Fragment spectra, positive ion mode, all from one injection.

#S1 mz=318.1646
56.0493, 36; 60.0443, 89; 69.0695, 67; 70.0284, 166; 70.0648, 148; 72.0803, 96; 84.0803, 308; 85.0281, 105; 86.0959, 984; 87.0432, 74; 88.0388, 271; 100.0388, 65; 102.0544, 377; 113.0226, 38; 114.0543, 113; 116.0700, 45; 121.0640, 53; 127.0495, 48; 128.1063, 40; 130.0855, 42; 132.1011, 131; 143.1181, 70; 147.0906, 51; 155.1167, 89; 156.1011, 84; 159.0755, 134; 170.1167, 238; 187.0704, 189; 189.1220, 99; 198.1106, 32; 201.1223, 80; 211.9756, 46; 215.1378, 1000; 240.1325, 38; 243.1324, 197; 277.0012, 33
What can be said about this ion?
C13H24N3O6+; most likely C13H23N3O6 as [M+H]+. No structure assigned. Retention 195 s.
Annotated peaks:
- 243.1324 = C11H19N2O4+ (loss of C2H5NO2)
- 215.1378 = C10H19N2O3+ (loss of C3H5NO3)
- 201.1223 = C9H17N2O3+ (loss of C4H7NO3)
- 189.1220 = C8H17N2O3+ (loss of C5H7NO3)
- 187.0704 = C7H11N2O4+ (loss of C6H13NO2)
- 170.1167 = C9H16NO2+ (loss of C4H8N2O4)
- 159.0755 = C6H11N2O3+ (loss of C7H13NO3)
- 156.1011 = C8H14NO2+ (loss of C5H10N2O4)
- 155.1167 = C8H15N2O+ (loss of C5H9NO5)
- 147.0906 = C9H11N2+ (loss of C4H13NO6)
- 143.1181 = C7H15N2O+ (loss of C6H9NO5)
- 132.1011 = C6H14NO2+ (loss of C7H10N2O4)
- 130.0855 = C6H12NO2+ (loss of C7H12N2O4)
- 128.1063 = C7H14NO+ (loss of C6H10N2O5)
- 127.0495 = C5H7N2O2+ (loss of C8H17NO4)
- 121.0640 = C8H9O+ (loss of C5H15N3O5)
- 116.0700 = C5H10NO2+
- 114.0543 = C5H8NO2+
- 102.0544 = C4H8NO2+
- 100.0388 = C4H6NO2+
- 88.0388 = C3H6NO2+
- 87.0432 = C4H7O2+
- 86.0959 = C5H12N+
- 85.0281 = C4H5O2+
- 84.0803 = C5H10N+
- 72.0803 = C4H10N+
- 70.0648 = C4H8N+
- 70.0284 = C3H4NO+
- 69.0695 = C5H9+
- 60.0443 = C2H6NO+

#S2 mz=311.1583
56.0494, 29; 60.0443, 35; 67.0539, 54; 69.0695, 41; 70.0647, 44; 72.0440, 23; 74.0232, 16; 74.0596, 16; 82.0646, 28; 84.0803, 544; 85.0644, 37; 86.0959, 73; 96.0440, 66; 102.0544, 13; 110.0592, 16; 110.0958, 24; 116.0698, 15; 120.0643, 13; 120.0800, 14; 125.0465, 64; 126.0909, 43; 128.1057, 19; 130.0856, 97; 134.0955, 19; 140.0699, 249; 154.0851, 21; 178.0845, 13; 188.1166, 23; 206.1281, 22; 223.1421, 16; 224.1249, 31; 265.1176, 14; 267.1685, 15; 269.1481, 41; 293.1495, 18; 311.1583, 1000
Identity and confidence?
Composition C15H23N2O5+; not identified further. Retention 196 s.
Annotated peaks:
- 311.1583 = C15H23N2O5+ (precursor)
- 269.1481 = C13H21N2O4+ (loss of C2H2O)
- 140.0699 = C7H10NO2+ (loss of C8H13NO3)
- 130.0856 = C6H12NO2+ (loss of C9H11NO3)
- 126.0909 = C7H12NO+ (loss of C8H11NO4)
- 125.0465 = C6H7NO2+•
- 110.0958 = C7H12N+
- 96.0440 = C5H6NO+
- 86.0959 = C5H12N+
- 85.0644 = C5H9O+
- 84.0803 = C5H10N+
- 82.0646 = C5H8N+
- 72.0440 = C3H6NO+
- 70.0647 = C4H8N+
- 69.0695 = C5H9+
- 67.0539 = C5H7+
- 60.0443 = C2H6NO+
- 56.0494 = C3H6N+

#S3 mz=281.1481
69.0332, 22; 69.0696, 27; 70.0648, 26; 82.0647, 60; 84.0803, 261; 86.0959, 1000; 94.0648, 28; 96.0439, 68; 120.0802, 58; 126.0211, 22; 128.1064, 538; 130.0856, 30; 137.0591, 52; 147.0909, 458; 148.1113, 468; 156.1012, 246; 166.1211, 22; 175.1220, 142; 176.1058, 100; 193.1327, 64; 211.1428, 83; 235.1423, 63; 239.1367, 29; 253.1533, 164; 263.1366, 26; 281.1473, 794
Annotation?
Best ion formula, uncertain: C14H21N2O4+. Retention 197 s.
Annotated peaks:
- 281.1473 = C14H21N2O4+ (precursor)
- 253.1533 = C13H21N2O3+ (loss of CO)
- 235.1423 = C13H19N2O2+ (loss of CH2O2)
- 211.1428 = C11H19N2O2+ (loss of C3H2O2)
- 193.1327 = C11H17N2O+ (loss of C3H4O3)
- 176.1058 = C11H14NO+ (loss of C3H7NO3)
- 175.1220 = C11H15N2+ (loss of C3H6O4)
- 156.1012 = C8H14NO2+ (loss of C6H7NO2)
- 148.1113 = C10H14N+ (loss of C4H7NO4)
- 147.0909 = C9H11N2+ (loss of C5H10O4)
- 137.0591 = C8H9O2+ (loss of C6H12N2O2)
- 128.1064 = C7H14NO+ (loss of C7H7NO3)
- 120.0802 = C8H10N+ (loss of C6H11NO4)
- 96.0439 = C5H6NO+ (loss of C9H15NO3)
- 86.0959 = C5H12N+ (loss of C9H9NO4)
- 84.0803 = C5H10N+ (loss of C9H11NO4)
- 82.0647 = C5H8N+ (loss of C9H13NO4)

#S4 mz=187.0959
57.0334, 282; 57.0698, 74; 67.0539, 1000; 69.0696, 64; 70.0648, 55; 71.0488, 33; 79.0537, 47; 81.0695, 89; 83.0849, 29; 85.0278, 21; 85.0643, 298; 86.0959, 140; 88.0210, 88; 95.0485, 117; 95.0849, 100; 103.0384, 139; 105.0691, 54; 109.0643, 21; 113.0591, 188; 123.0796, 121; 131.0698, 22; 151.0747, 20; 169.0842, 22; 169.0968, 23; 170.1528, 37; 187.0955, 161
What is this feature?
The ion is best explained as C9H15O4+. Retention 193 s.
Annotated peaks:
- 187.0955 = C9H15O4+ (precursor)
- 123.0796 = C8H11O+ (loss of CH2O2 + H2O)
- 113.0591 = C6H9O2+ (loss of C3H6O2)
- 105.0691 = C8H9+ (loss of CH6O4)
- 103.0384 = C4H7O3+ (loss of C5H8O)
- 95.0849 = C7H11+ (loss of C2H4O4)
- 95.0485 = C6H7O+ (loss of C3H8O3)
- 85.0643 = C5H9O+ (loss of C4H6O3)
- 81.0695 = C6H9+ (loss of C3H6O4)
- 79.0537 = C6H7+ (loss of C3H8O4)
- 69.0696 = C5H9+ (loss of C4H6O4)
- 67.0539 = C5H7+ (loss of C4H8O4)
- 57.0698 = C4H9+ (loss of C5H6O4)
- 57.0334 = C3H5O+ (loss of C6H10O3)

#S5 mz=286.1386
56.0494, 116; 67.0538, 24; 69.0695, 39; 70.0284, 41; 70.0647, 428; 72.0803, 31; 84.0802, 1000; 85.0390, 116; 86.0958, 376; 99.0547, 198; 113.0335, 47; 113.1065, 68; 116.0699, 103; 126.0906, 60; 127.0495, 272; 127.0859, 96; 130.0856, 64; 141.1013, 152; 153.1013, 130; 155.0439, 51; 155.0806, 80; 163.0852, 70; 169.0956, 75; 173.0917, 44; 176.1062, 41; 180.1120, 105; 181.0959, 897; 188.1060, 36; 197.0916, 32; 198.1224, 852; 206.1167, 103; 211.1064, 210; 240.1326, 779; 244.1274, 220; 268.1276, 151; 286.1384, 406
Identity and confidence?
C12H20N3O5+; most likely C12H19N3O5 as [M+H]+. No structure assigned. Class: Carboxylic acids and derivatives. Retention 192 s.
Annotated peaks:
- 286.1384 = C12H20N3O5+ (precursor)
- 268.1276 = C12H18N3O4+ (loss of H2O)
- 244.1274 = C10H18N3O4+ (loss of C2H2O)
- 240.1326 = C11H18N3O3+ (loss of CH2O2)
- 211.1064 = C10H15N2O3+ (loss of C2H5NO2)
- 198.1224 = C9H16N3O2+ (loss of C3H4O3)
- 181.0959 = C9H13N2O2+ (loss of C3H7NO3)
- 180.1120 = C9H14N3O+ (loss of C3H6O4)
- 176.1062 = C11H14NO+ (loss of CH6N2O4)
- 173.0917 = C7H13N2O3+ (loss of C5H7NO2)
- 169.0956 = C8H13N2O2+ (loss of C4H7NO3)
- 163.0852 = C9H11N2O+ (loss of C3H9NO4)
- 155.0806 = C7H11N2O2+ (loss of C5H9NO3)
- 155.0439 = C6H7N2O3+ (loss of C6H13NO2)
- 153.1013 = C8H13N2O+ (loss of C4H7NO4)
- 141.1013 = C7H13N2O+ (loss of C5H7NO4)
- 130.0856 = C6H12NO2+ (loss of C6H8N2O3)
- 127.0859 = C6H11N2O+ (loss of C6H9NO4)
- 127.0495 = C5H7N2O2+ (loss of C7H13NO3)
- 126.0906 = C7H12NO+ (loss of C5H8N2O4)
- 116.0699 = C5H10NO2+ (loss of C7H10N2O3)
- 113.1065 = C6H13N2+ (loss of C6H7NO5)
- 113.0335 = C4H5N2O2+ (loss of C8H15NO3)
- 99.0547 = C4H7N2O+ (loss of C8H13NO4)
- 86.0958 = C5H12N+
- 85.0390 = C3H5N2O+
- 84.0802 = C5H10N+
- 70.0647 = C4H8N+
- 70.0284 = C3H4NO+
- 56.0494 = C3H6N+

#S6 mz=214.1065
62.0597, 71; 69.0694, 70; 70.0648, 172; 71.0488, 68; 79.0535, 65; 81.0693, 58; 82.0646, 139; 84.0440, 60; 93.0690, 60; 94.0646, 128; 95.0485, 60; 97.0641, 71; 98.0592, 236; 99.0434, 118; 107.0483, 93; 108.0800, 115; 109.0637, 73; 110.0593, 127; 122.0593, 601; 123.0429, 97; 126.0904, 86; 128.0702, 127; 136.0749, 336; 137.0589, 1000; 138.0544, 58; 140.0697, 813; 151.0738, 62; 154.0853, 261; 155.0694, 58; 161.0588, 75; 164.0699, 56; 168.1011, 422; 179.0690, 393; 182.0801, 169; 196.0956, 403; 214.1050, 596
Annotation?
Composition C10H16NO4+; not identified further. Retention 193 s.
Annotated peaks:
- 214.1050 = C10H16NO4+ (precursor)
- 196.0956 = C10H14NO3+ (loss of H2O)
- 182.0801 = C9H12NO3+ (loss of CH4O)
- 179.0690 = C10H11O3+ (loss of H2O + NH3)
- 168.1011 = C9H14NO2+ (loss of CH2O2)
- 164.0699 = C9H10NO2+ (loss of CH6O2)
- 161.0588 = C10H9O2+ (loss of 2 H2O + NH3)
- 155.0694 = C8H11O3+ (loss of C2H5NO)
- 154.0853 = C8H12NO2+ (loss of C2H4O2)
- 151.0738 = C9H11O2+ (loss of CH5NO2)
- 140.0697 = C7H10NO2+ (loss of C3H6O2)
- 138.0544 = C7H8NO2+ (loss of C3H8O2)
- 137.0589 = C8H9O2+ (loss of C2H7NO2)
- 136.0749 = C8H10NO+ (loss of C2H6O3)
- 128.0702 = C6H10NO2+ (loss of C4H6O2)
- 126.0904 = C7H12NO+ (loss of C3H4O3)
- 123.0429 = C7H7O2+ (loss of C3H9NO2)
- 122.0593 = C7H8NO+ (loss of C3H8O3)
- 110.0593 = C6H8NO+ (loss of C4H8O3)
- 109.0637 = C7H9O+ (loss of C3H7NO3)
- 108.0800 = C7H10N+ (loss of C3H6O4)
- 107.0483 = C7H7O+ (loss of C3H9NO3)
- 99.0434 = C5H7O2+ (loss of C5H9NO2)
- 98.0592 = C5H8NO+ (loss of C5H8O3)
- 97.0641 = C6H9O+ (loss of C4H7NO3)
- 95.0485 = C6H7O+ (loss of C4H9NO3)
- 94.0646 = C6H8N+ (loss of C4H8O4)
- 93.0690 = C7H9+ (loss of C3H7NO4)
- 84.0440 = C4H6NO+ (loss of C6H10O3)
- 82.0646 = C5H8N+ (loss of C5H8O4)
- 81.0693 = C6H9+ (loss of C4H7NO4)
- 79.0535 = C6H7+ (loss of C4H9NO4)
- 71.0488 = C4H7O+ (loss of C6H9NO3)
- 70.0648 = C4H8N+ (loss of C6H8O4)
- 69.0694 = C5H9+ (loss of C5H7NO4)
- 62.0597 = C2H8NO+ (loss of C8H8O3)

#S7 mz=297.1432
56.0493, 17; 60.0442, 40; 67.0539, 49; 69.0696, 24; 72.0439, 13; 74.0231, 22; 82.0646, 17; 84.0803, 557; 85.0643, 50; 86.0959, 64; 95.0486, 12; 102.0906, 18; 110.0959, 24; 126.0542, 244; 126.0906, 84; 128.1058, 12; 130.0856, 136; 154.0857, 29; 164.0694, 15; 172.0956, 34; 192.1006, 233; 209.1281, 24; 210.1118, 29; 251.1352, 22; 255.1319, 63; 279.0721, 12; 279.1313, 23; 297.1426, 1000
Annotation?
C14H21N2O5+; most likely C14H20N2O5 as [M+H]+. No structure assigned. Retention 194 s.
Annotated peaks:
- 297.1426 = C14H21N2O5+ (precursor)
- 279.1313 = C14H19N2O4+ (loss of H2O)
- 255.1319 = C12H19N2O4+ (loss of C2H2O)
- 210.1118 = C11H16NO3+ (loss of C3H5NO2)
- 209.1281 = C11H17N2O2+ (loss of C3H4O3)
- 192.1006 = C11H14NO2+ (loss of C3H7NO3)
- 172.0956 = C8H14NO3+ (loss of C6H7NO2)
- 154.0857 = C8H12NO2+ (loss of C6H9NO3)
- 130.0856 = C6H12NO2+ (loss of C8H9NO3)
- 126.0906 = C7H12NO+ (loss of C7H9NO4)
- 126.0542 = C6H8NO2+ (loss of C8H13NO3)
- 110.0959 = C7H12N+ (loss of C7H9NO5)
- 86.0959 = C5H12N+
- 85.0643 = C5H9O+
- 84.0803 = C5H10N+
- 69.0696 = C5H9+
- 67.0539 = C5H7+
- 60.0442 = C2H6NO+
Candidates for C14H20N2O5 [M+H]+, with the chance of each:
- 0.10 CC(=O)NC(CCCCn1cc(O)c(=O)cc1C)C(=O)O (in silico)
- 0.07 CC(=O)NC(CCCCn1ccc(=O)c(O)c1C)C(=O)O (in silico)
- 0.83 none of these

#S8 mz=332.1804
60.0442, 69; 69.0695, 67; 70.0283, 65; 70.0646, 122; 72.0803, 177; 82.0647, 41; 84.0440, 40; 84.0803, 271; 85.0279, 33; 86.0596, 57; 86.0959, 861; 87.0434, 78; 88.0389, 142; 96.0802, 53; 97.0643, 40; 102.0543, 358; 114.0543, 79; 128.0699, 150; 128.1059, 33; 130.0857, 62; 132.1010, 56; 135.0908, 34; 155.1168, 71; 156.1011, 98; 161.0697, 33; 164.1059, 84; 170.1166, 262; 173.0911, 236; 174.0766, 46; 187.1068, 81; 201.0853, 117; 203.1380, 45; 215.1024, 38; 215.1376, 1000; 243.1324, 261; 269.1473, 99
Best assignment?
C14H26N3O6+; most likely C14H25N3O6 as [M+H]+. No structure assigned. Retention 194 s.
Annotated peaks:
- 269.1473 = C13H21N2O4+ (loss of CH5NO2)
- 243.1324 = C11H19N2O4+ (loss of C3H7NO2)
- 215.1376 = C10H19N2O3+ (loss of C4H7NO3)
- 203.1380 = C9H19N2O3+ (loss of C5H7NO3)
- 201.0853 = C8H13N2O4+ (loss of C6H13NO2)
- 187.1068 = C8H15N2O3+ (loss of C6H11NO3)
- 173.0911 = C7H13N2O3+ (loss of C7H13NO3)
- 170.1166 = C9H16NO2+ (loss of C5H10N2O4)
- 164.1059 = C10H14NO+ (loss of C4H12N2O5)
- 156.1011 = C8H14NO2+ (loss of C6H12N2O4)
- 155.1168 = C8H15N2O+ (loss of C6H11NO5)
- 132.1010 = C6H14NO2+
- 130.0857 = C6H12NO2+
- 128.0699 = C6H10NO2+
- 114.0543 = C5H8NO2+
- 102.0543 = C4H8NO2+
- 96.0802 = C6H10N+
- 88.0389 = C3H6NO2+
- 87.0434 = C4H7O2+
- 86.0959 = C5H12N+
- 86.0596 = C4H8NO+
- 84.0803 = C5H10N+
- 84.0440 = C4H6NO+
- 82.0647 = C5H8N+
- 72.0803 = C4H10N+
- 70.0646 = C4H8N+
- 70.0283 = C3H4NO+
- 69.0695 = C5H9+
- 60.0442 = C2H6NO+

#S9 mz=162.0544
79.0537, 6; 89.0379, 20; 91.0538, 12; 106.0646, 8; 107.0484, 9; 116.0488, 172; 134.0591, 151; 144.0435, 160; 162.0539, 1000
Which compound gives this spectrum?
Composition C9H8NO2+; not identified further. Class: Quinolines and derivatives. Possibly formed in the source. Retention 191 s.
Annotated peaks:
- 162.0539 = C9H8NO2+ (precursor)
- 144.0435 = C9H6NO+ (loss of H2O)
- 134.0591 = C8H8NO+ (loss of CO)
- 116.0488 = C8H6N+ (loss of CH2O2)
- 107.0484 = C7H7O+ (loss of C2HNO)
- 106.0646 = C7H8N+ (loss of C2O2)
- 91.0538 = C7H7+ (loss of C2HNO2)
- 89.0379 = C7H5+ (loss of C2H3NO2)

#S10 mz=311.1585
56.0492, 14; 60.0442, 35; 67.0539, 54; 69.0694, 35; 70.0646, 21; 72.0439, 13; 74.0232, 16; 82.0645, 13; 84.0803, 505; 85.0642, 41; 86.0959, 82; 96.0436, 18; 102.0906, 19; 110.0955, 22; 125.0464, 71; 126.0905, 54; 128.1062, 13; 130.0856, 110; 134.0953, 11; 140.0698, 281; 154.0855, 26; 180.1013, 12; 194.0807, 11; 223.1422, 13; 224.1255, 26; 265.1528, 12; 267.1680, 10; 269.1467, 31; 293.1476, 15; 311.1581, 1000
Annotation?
C15H23N2O5+; most likely C15H22N2O5 as [M+H]+. No structure assigned. Retention 192 s.
Annotated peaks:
- 311.1581 = C15H23N2O5+ (precursor)
- 154.0855 = C8H12NO2+ (loss of C7H11NO3)
- 140.0698 = C7H10NO2+ (loss of C8H13NO3)
- 130.0856 = C6H12NO2+ (loss of C9H11NO3)
- 126.0905 = C7H12NO+ (loss of C8H11NO4)
- 125.0464 = C6H7NO2+•
- 110.0955 = C7H12N+
- 86.0959 = C5H12N+
- 85.0642 = C5H9O+
- 84.0803 = C5H10N+
- 70.0646 = C4H8N+
- 69.0694 = C5H9+
- 67.0539 = C5H7+
- 60.0442 = C2H6NO+
Candidates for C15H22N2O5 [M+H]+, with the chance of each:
- 0.07 COc1cn(CCCCC(NC(C)=O)C(=O)O)c(C)cc1=O (in silico)
- 0.03 CCc1c(O)c(=O)ccn1CCCCC(NC(C)=O)C(=O)O (in silico)
- 0.90 none of these

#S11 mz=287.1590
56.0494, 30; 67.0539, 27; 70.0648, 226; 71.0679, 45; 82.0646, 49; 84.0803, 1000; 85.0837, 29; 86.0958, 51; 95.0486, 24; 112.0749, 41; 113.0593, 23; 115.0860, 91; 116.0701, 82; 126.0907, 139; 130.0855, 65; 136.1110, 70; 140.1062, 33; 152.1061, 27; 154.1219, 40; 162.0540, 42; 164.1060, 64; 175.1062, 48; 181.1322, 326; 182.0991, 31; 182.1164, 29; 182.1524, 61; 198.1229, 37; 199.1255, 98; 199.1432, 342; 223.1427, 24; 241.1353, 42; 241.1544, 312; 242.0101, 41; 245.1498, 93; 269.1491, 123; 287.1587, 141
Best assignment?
C13H23N2O5+; most likely C13H22N2O5 as [M+H]+. No structure assigned. Retention 195 s.
Annotated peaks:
- 287.1587 = C13H23N2O5+ (precursor)
- 269.1491 = C13H21N2O4+ (loss of H2O)
- 199.1432 = C10H19N2O2+ (loss of C3H4O3)
- 182.1524 = C11H20NO+ (loss of C2H3NO4)
- 181.1322 = C10H17N2O+ (loss of C3H6O4)
- 175.1062 = C7H15N2O3+ (loss of C6H8O2)
- 164.1060 = C10H14NO+ (loss of C3H9NO4)
- 154.1219 = C9H16NO+ (loss of C4H7NO4)
- 136.1110 = C9H14N+ (loss of C4H9NO5)
- 130.0855 = C6H12NO2+ (loss of C7H11NO3)
- 126.0907 = C7H12NO+ (loss of C6H11NO4)
- 116.0701 = C5H10NO2+ (loss of C8H13NO3)
- 115.0860 = C5H11N2O+ (loss of C8H12O4)
- 112.0749 = C6H10NO+ (loss of C7H13NO4)
- 86.0958 = C5H12N+
- 84.0803 = C5H10N+
- 82.0646 = C5H8N+
- 70.0648 = C4H8N+
Candidates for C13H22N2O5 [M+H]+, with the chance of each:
- 0.19 CC(=O)NC(CCCCN1CCCC1C(=O)O)C(=O)O (in silico)
- 0.81 none of these

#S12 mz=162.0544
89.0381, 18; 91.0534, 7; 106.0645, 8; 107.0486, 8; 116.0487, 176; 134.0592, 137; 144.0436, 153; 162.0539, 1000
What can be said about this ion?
Composition C9H8NO2+; not identified further. Retention 195 s.
Annotated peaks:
- 162.0539 = C9H8NO2+ (precursor)
- 144.0436 = C9H6NO+ (loss of H2O)
- 134.0592 = C8H8NO+ (loss of CO)
- 116.0487 = C8H6N+ (loss of CH2O2)
- 107.0486 = C7H7O+ (loss of C2HNO)
- 106.0645 = C7H8N+ (loss of C2O2)
- 91.0534 = C7H7+ (loss of C2HNO2)
- 89.0381 = C7H5+ (loss of C2H3NO2)

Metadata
Species: Mus musculus
Mass spectrometer: Q Exactive
Material: feces
Method: Q Exactive
Strain: C57BL/6J
Dataset: Hyperglycemic Gut Antibiotic Resilience
